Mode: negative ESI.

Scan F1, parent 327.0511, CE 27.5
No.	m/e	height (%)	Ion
1	312.0275	100
2	327.0510	50	precursor
3	255.0296	9
4	283.0248	9
5	313.0312	7
6	311.0198	6
7	227.0347	6	C13H7O4-
8	240.0423	5
9	211.0395	4	C13H7O3-
Annotation: Likely formula C17H12O7 ([M-H]-, ion C17H11O7-).

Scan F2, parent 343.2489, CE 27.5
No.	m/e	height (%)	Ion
1	343.2489	100	precursor
2	171.1019	26	C9H15O3-
3	225.1491	18	C13H21O3-
4	193.1228	13
5	99.0803	7
6	243.1602	7	C13H23O4-
7	121.1016	3	C9H13-
8	293.2127	3	C18H29O3- (CH6O2 lost)
9	211.1332	2	C12H19O3-
10	59.0125	2
11	125.0963	2	C8H13O-
12	137.0961	2
13	226.1519	2
14	127.1117	1
15	69.0332	1
16	172.1051	1
17	83.0490	1
18	139.1118	1
Annotation: Likely formula C19H36O5 ([M-H]-, ion C19H35O5-). Likely class: Fatty Acyls.
Structure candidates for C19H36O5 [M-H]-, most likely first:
  9,13-dihydroxy-12-methoxyoctadec-10-enoic acid, CCCCCC(O)C(C=CC(O)CCCCCCCC(=O)O)OC, p=0.30
  9,13-dihydroxy-10-methoxyoctadec-11-enoic acid, CCCCCC(O)C=CC(OC)C(O)CCCCCCCC(=O)O, p=0.05
  12,13-dihydroxy-11-methoxy-9-octadecenoic acid, CCCCCC(O)C(O)C(C=CCCCCCCCC(=O)O)OC, p=0.04
  not listed, p=0.61

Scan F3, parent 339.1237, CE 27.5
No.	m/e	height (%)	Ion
1	309.0771	100	C18H13O5- (C2H6 lost)
2	324.1003	79	C19H16O5-•
3	339.1238	61	precursor
4	281.0821	33	C17H13O4- (C3H6O lost)
5	323.0925	31	C19H15O5- (CH4 lost)
6	263.0713	22	C17H11O3- (C3H8O2 lost)
7	308.1049	10
8	310.0804	9
9	293.0820	9	C18H13O4- (C2H6O lost)
10	291.0663	8	C18H11O4- (C2H8O lost)
11	325.1035	8
12	235.0760	8	C16H11O2-
13	253.0869	7	C16H13O3- (C4H6O2 lost)
14	296.1054	5
15	307.0977	5	C19H15O4- (CH4O lost)
16	309.1096	5
17	145.0284	4
Annotation: Likely formula C20H20O5 ([M-H]-, ion C20H19O5-).

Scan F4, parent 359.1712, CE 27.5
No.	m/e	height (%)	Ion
1	241.1442	100	C13H21O4-
2	213.1491	40	C12H21O3-
3	211.1336	28	C12H19O3-
4	251.1286	28	C14H19O4-
5	277.1452	14	C16H21O4- (CH6O4 lost)
6	259.1334	13	C16H19O3-
7	253.1439	11	C14H21O4-
8	223.1337	9	C13H19O3-
9	305.1392	7	C17H21O5- (3 H2O lost)
10	242.1473	7
11	59.0124	6
12	87.0075	6
13	235.1333	4	C14H19O3-
14	269.1389	4	C14H21O5- (C3H6O3 lost)
Annotation: Likely formula C17H28O8 ([M-H]-, ion C17H27O8-).

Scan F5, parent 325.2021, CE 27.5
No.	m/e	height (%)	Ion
1	227.1286	100	C12H19O4- (C6H10O lost)
2	199.1336	28	C11H19O3-
3	229.1441	19	C12H21O4- (C6H8O lost)
4	197.1177	10	C11H17O3-
5	307.1917	10	C18H27O4- (H2O lost)
6	215.1285	9	C11H19O4-
7	151.1120	7	C10H15O-
8	209.1187	6	C12H17O3-
9	228.1315	6
10	58.0046	5
11	153.1278	5	C10H17O-
Annotation: Likely formula C18H30O5 ([M-H]-, ion C18H29O5-). Likely class: Fatty Acyls.

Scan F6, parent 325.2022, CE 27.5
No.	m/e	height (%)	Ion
1	227.1286	100	C12H19O4- (C6H10O lost)
2	229.1443	61	C12H21O4- (C6H8O lost)
3	215.1287	26	C11H19O4-
4	197.1177	25	C11H17O3-
5	199.1331	25	C11H19O3-
6	151.1124	18	C10H15O-
7	307.1916	18	C18H27O4- (H2O lost)
8	153.1277	16	C10H17O-
9	127.0752	11
10	115.0754	10
11	70.0306	8
12	209.1182	6	C12H17O3-
13	289.1807	6	C18H25O3- (2 H2O lost)
14	325.2025	6	precursor
15	228.1324	5
16	58.0048	5
17	113.0599	5
18	155.1434	5	C10H19O-
Annotation: Likely formula C18H30O5 ([M-H]-, ion C18H29O5-). Likely class: Fatty Acyls.

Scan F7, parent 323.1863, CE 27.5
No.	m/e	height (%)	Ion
1	209.1179	100	C12H17O3-
2	305.1758	91	C18H25O4- (H2O lost)
3	107.0492	22
4	323.1866	20	precursor
5	59.0126	16
6	287.1649	15	C18H23O3- (2 H2O lost)
7	153.0911	13
8	225.1128	12	C12H17O4- (C6H10O lost)
9	197.1172	12
10	125.0962	10
11	207.1020	10	C12H15O3-
12	83.0492	9
13	261.1855	9	C17H25O2- (CH2O3 lost)
14	306.1794	8
15	95.0491	8
16	163.1121	8	C11H15O-
17	109.0650	7	C7H9O-
18	135.0807	7	C9H11O-
Annotation: Likely formula C18H28O5 ([M-H]-, ion C18H27O5-).
Structure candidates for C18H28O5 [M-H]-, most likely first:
  CCC=CCC1(O)C(=O)C=CC1(O)CCCCCCCC(=O)O (in silico), p=0.13
  not listed, p=0.87

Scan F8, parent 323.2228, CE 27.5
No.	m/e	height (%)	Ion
1	323.2227	100	precursor
2	305.2123	37	C19H29O3- (H2O lost)
3	291.1968	18	C18H27O3- (CH4O lost)
4	308.1989	9	C18H28O4-•
5	125.0962	8
6	197.1176	6	C11H17O3-
7	163.1120	6	C11H15O-
8	221.1179	6	C13H17O3-
9	239.1292	5	C13H19O4- (C6H12 lost)
10	165.0921	5	C10H13O2-
11	181.1231	5	C11H17O2-
12	59.0125	3
13	307.1909	3	C18H27O4- (CH4 lost)
14	306.2158	3
15	177.1273	2
16	165.1273	2
17	261.2233	2	C18H29O- (CH2O3 lost)
18	71.0125	2
Annotation: Likely formula C19H32O4 ([M-H]-, ion C19H31O4-).

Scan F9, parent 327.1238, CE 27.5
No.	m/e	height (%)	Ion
1	327.1237	100	precursor
2	297.0771	84	C17H13O5- (C2H6 lost)
3	312.1004	78	C18H16O5-•
4	309.1133	32	C19H17O4- (H2O lost)
5	121.0285	22
6	269.0819	20	C16H13O4- (C3H6O lost)
7	175.0393	19	C10H7O3-
8	279.0665	18	C17H11O4- (C2H8O lost)
9	267.0662	12	C16H11O4- (C3H8O lost)
10	251.0712	11	C16H11O3- (C3H8O2 lost)
11	294.0907	9	C18H14O4-•
12	239.0712	7	C15H11O3- (C4H8O2 lost)
13	223.0759	7	C15H11O2-
14	222.0520	7
15	283.0980	7	C17H15O4- (C2H4O lost)
16	190.0628	7
17	147.0442	6
18	261.0549	6	C17H9O3- (C2H10O2 lost)
Annotation: Likely formula C19H20O5 ([M-H]-, ion C19H19O5-).

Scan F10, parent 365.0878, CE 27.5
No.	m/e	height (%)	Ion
1	202.0266	100	C11H6O4-•
2	365.0876	40	precursor
3	158.0365	15	C10H6O2-•
4	203.0318	8
5	59.0125	5
6	159.0445	5	C10H7O2-
Annotation: Neutral formula C17H18O9 ([M-H]-); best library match 1-hydroxy-4-[(2S,3R,4S,5S,6R)-3,4,5-trihydroxy-6-(hydroxymethyl)oxan-2-yl]oxynaphthalene-2-carboxylic acid, SMILES O=C(O)c1cc(OC2OC(CO)C(O)C(O)C2O)c2ccccc2c1O. Regioisomers cannot be ruled out by MS2. (Organic oxygen compounds / Organooxygen compounds).

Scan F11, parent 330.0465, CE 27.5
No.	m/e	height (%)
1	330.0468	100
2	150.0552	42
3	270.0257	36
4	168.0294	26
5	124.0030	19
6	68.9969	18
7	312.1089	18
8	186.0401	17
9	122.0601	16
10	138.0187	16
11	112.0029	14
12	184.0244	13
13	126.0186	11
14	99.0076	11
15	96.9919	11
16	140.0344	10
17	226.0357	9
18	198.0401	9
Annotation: Unassigned.

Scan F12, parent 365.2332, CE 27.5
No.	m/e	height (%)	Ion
1	291.1967	100	C18H27O3- (C3H6O2 lost)
2	292.1999	8
3	185.1177	7	C10H17O3-
4	121.1012	6
5	59.0126	6
6	273.1868	5	C18H25O2- (C3H8O3 lost)
7	263.2009	5	C17H27O2-
8	125.0962	5
Annotation: Ion formula C21H33O5-; adduct and structure open.

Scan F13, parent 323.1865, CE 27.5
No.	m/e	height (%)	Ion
1	209.1178	100	C12H17O3-
2	305.1756	92	C18H25O4- (H2O lost)
3	291.1971	83
4	305.2123	40
5	171.1020	26	C9H15O3-
6	323.1853	23	precursor
7	137.0961	22
8	59.0124	19
9	125.0959	19
10	185.1181	18	C10H17O3-
11	153.0909	18
12	107.0492	17
13	197.1180	17	C11H17O3-
14	83.0490	14
15	287.1645	12	C18H23O3- (2 H2O lost)
16	71.0489	11
17	225.1124	11	C12H17O4- (C6H10O lost)
18	121.1012	11
Annotation: Likely formula C18H28O5 ([M-H]-, ion C18H27O5-).

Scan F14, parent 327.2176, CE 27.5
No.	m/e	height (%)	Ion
1	327.2176	100	precursor
2	211.1334	28	C12H19O3-
3	229.1443	17	C12H21O4- (C6H10O lost)
4	171.1019	13	C9H15O3-
5	97.0647	7
6	85.0283	6
7	291.1971	5	C18H27O3- (2 H2O lost)
8	183.1380	5
9	221.1171	3
10	127.1118	3
11	185.1171	2
12	193.1227	2	C12H17O2-
13	239.1284	2	C13H19O4- (C5H12O lost)
14	57.0332	2
15	309.2078	2	C18H29O4- (H2O lost)
16	209.1180	2	C12H17O3-
17	69.0332	2
18	83.0489	2
Annotation: [M-H]- of FA 18:2;O3, C18H32O5; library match, given at the level the spectrum supports. Belongs to fatty acid.

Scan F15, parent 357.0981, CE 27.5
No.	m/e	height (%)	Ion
1	151.0392	100	C8H7O3-
2	136.0156	86
3	269.1182	34	C17H17O3- (C2O4 lost)
4	313.1082	24	C18H17O5- (CO2 lost)
5	108.0206	23
6	342.1105	14
7	121.0285	13
8	357.0971	13	precursor
9	132.0570	12
10	145.0650	12	C10H9O-
11	239.0710	12	C15H11O3-
12	189.0552	8	C11H9O3-
13	164.0470	8
14	59.0126	7
15	133.0650	6	C9H9O-
16	137.0239	5	C7H5O3-
17	149.0236	5	C8H5O3-
18	163.0395	4	C9H7O3-
Annotation: Likely formula C19H18O7 ([M-H]-, ion C19H17O7-).

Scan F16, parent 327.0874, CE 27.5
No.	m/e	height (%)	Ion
1	239.1074	100	C16H15O2- (C2O4 lost)
2	93.0334	87
3	283.0977	80	C17H15O4- (CO2 lost)
4	223.0760	72	C15H11O2-
5	145.0650	58	C10H9O-
6	224.0836	31	C15H12O2-•
7	327.0870	27	precursor
8	189.0551	25	C11H9O3-
9	297.0772	18	C17H13O5- (CH2O lost)
10	133.0649	15
11	312.1006	14
12	119.0493	9
13	240.1111	9
14	265.0873	7	C17H13O3- (CH2O3 lost)
15	284.1002	6
16	175.0396	6	C10H7O3-
17	267.0656	5	C16H11O4- (C2H4O2 lost)
18	309.1133	5
Annotation: Likely formula C18H16O6 ([M-H]-, ion C18H15O6-).
Structure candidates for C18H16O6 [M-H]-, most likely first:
  2,4-bis(4-hydroxyphenyl)cyclobutane-1,3-dicarboxylic acid, O=C(O)C1C(c2ccc(O)cc2)C(C(=O)O)C1c1ccc(O)cc1, p=0.21
  2,4-bis(2-hydroxyphenyl)cyclobutane-1,3-dicarboxylic acid, O=C(O)C1C(c2ccccc2O)C(C(=O)O)C1c1ccccc1O, p=0.09
  O=C(O)C1C(C(=O)O)C(c2ccc(O)cc2)C1c1ccc(O)cc1, p=0.05
  3,4-bis(2-hydroxyphenyl)cyclobutane-1,2-dicarboxylic acid, O=C(O)C1C(C(=O)O)C(c2ccccc2O)C1c1ccccc1O, p=0.03
  not listed, p=0.62

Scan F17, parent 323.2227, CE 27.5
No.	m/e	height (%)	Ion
1	291.1967	100	C18H27O3- (CH4O lost)
2	323.2228	79	precursor
3	292.2007	10
4	165.1279	7	C11H17O-
5	308.1996	6
Annotation: Likely formula C19H32O4 ([M-H]-, ion C19H31O4-).

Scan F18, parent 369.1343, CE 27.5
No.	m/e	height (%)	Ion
1	339.0873	100	C19H15O6- (C2H6 lost)
2	354.1110	69	C20H18O6-•
3	369.1341	46	precursor
4	323.0923	39	C19H15O5- (C2H6O lost)
5	338.1161	22	C20H18O5-•
6	324.0637	20
7	308.0694	20	C18H12O5-•
8	309.0763	18	C18H13O5- (C3H8O lost)
9	280.0739	18	C17H12O4-•
10	268.0743	17	C16H12O4-•
11	283.0974	16	C17H15O4- (C4H6O2 lost)
12	324.1003	15	C19H16O5-•
13	296.0682	14	C17H12O5-•
14	160.0157	13
15	337.1081	9	C20H17O5- (CH4O lost)
16	340.0908	9
17	353.1031	9	C20H17O6- (CH4 lost)
18	322.0846	9
Annotation: Ion formula C21H21O6-; adduct and structure open.

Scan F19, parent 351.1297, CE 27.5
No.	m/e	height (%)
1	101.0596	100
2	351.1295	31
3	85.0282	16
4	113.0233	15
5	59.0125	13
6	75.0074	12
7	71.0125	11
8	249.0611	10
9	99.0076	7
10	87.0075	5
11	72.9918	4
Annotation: Unassigned.

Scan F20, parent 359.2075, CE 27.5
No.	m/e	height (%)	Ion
1	287.2229	100	C16H31O4- (C2O3 lost)
2	288.2263	9
Annotation: Likely formula C18H32O7 ([M-H]-, ion C18H31O7-).

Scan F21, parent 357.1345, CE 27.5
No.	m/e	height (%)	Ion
1	203.0708	100	C12H11O3-
2	177.0550	85	C10H9O3-
3	221.0815	71	C12H13O4-
4	191.0708	35	C11H11O3-
5	123.0441	33
6	339.1236	32	C20H19O5- (H2O lost)
7	160.0522	26	C10H8O2-•
8	357.1345	25	precursor
9	178.0627	25	C10H10O3-•
10	108.0206	24
11	206.0580	19	C11H10O4-•
12	159.0443	17	C10H7O2-
13	188.0473	16	C11H8O3-•
14	224.0686	16	C11H12O5-•
15	187.0395	15	C11H7O3-
16	192.0782	12
17	210.0531	9
18	148.0521	9
Annotation: Ion formula C20H21O6-; adduct and structure open.

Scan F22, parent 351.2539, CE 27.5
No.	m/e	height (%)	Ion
1	333.2434	100	C21H33O3- (H2O lost)
2	351.2538	15	precursor
3	334.2463	12
Annotation: Likely formula C21H36O4 ([M-H]-, ion C21H35O4-).

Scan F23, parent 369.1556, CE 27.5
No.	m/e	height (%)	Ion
1	309.1344	100	C16H21O6- (C2H4O2 lost)
2	59.0125	99
3	165.0913	98	C10H13O2-
4	327.1448	76	C16H23O7- (C2H2O lost)
5	71.0126	38
6	85.0282	33
7	113.0234	26
8	101.0232	22
9	83.0126	12
10	145.0285	11
11	255.0294	11
12	284.0323	10
13	73.0282	9
14	310.1374	9
15	328.1489	9
16	57.0333	8
17	89.0232	8
18	95.0126	7
Annotation: Ion formula C18H25O8-; adduct and structure open.

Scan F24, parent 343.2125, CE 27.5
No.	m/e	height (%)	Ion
1	301.2020	100	C16H29O5- (C2H2O lost)
2	343.2126	28	precursor
3	59.0125	26
4	237.1858	13	C15H25O2-
5	302.2057	10
6	265.1807	9	C16H25O3- (C2H6O3 lost)
7	111.0440	8
8	283.1917	6	C16H27O4- (C2H4O2 lost)
9	83.0489	6
10	72.9918	5
Annotation: Likely formula C18H32O6 ([M-H]-, ion C18H31O6-).

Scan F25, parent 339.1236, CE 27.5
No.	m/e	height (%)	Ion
1	309.0770	100	C18H13O5- (C2H6 lost)
2	324.1000	58	C19H16O5-•
3	339.1236	51	precursor
4	281.0821	30	C17H13O4- (C3H6O lost)
5	323.0923	27	C19H15O5- (CH4 lost)
6	263.0711	19	C17H11O3- (C3H8O2 lost)
7	293.0817	9	C18H13O4- (C2H6O lost)
8	310.0805	8
9	291.0664	7	C18H11O4- (C2H8O lost)
10	135.0442	7
11	164.0472	7
12	235.0759	7	C16H11O2-
13	59.0125	6
14	149.0238	6	C8H5O3-
15	308.1054	6
16	179.0706	6	C10H11O3-
17	325.1032	6
18	253.0866	5	C16H13O3- (C4H6O2 lost)
Annotation: Likely formula C20H20O5 ([M-H]-, ion C20H19O5-).

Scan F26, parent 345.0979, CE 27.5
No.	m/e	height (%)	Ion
1	345.0978	100	precursor
2	315.0511	54	C16H11O7- (C2H6 lost)
3	151.0028	24
4	107.0128	16
5	169.0135	12	C7H5O5-
6	330.0743	11	C17H14O7-•
7	63.0227	9
8	83.0126	8
9	300.0274	6
10	177.0185	5	C9H5O4-
11	65.0020	4
12	316.0540	4
13	283.0255	4
14	329.0671	3	C17H13O7- (CH4 lost)
15	124.0154	3
16	125.0234	3
17	232.0377	3
18	165.0184	2
Annotation: Likely formula C18H18O7 ([M-H]-, ion C18H17O7-).

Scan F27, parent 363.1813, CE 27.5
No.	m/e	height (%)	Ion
1	363.1812	100	precursor
2	301.1809	59	C19H25O3- (CH2O3 lost)
3	241.1594	48	C17H21O-
4	257.1909	22	C18H25O-
5	345.1705	16	C20H25O5- (H2O lost)
6	319.1912	8	C19H27O4- (CO2 lost)
7	275.2016	6	C18H27O2- (C2O4 lost)
8	283.1707	5	C19H23O2- (CH4O4 lost)
9	302.1850	5
10	255.1761	4	C18H23O-
11	242.1626	4
12	283.0608	3
Annotation: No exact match. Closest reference: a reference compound, C=C1CC2(C(=O)O)CC1CCC2C1(C)CCCC2(C)C(=O)OC(O)C21 ([M-H]- 347.1864), shifted by +15.9949 (+O). Ion C20H27O6-, neutral C20H28O6. Likely change: an extra oxygen (hydroxylated or oxidized form). Treat the relationship as a lead only.

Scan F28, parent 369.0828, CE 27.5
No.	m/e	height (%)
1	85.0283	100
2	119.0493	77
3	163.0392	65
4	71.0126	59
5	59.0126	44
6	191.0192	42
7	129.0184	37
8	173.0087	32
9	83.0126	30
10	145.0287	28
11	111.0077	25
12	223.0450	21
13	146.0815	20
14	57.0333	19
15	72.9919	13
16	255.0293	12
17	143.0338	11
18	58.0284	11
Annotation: Not annotated.

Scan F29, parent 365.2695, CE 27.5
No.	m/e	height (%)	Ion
1	365.2697	100	precursor
2	279.1966	18	C17H27O3- (C5H10O lost)
3	347.2592	9	C22H35O3- (H2O lost)
4	85.0646	3
5	280.2000	2
6	199.1337	2	C11H19O3-
7	59.0126	1
8	283.2638	1	C18H35O2- (C4H2O2 lost)
9	348.2645	1
Annotation: Ion formula C22H37O4-; adduct and structure open.

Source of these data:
Source given for the study: Sesbania cannabina
Mass spectrometer: Q Exactive
Project: Reference metabolome of Sesbania cannabina, several tissues, redundant spectra removed
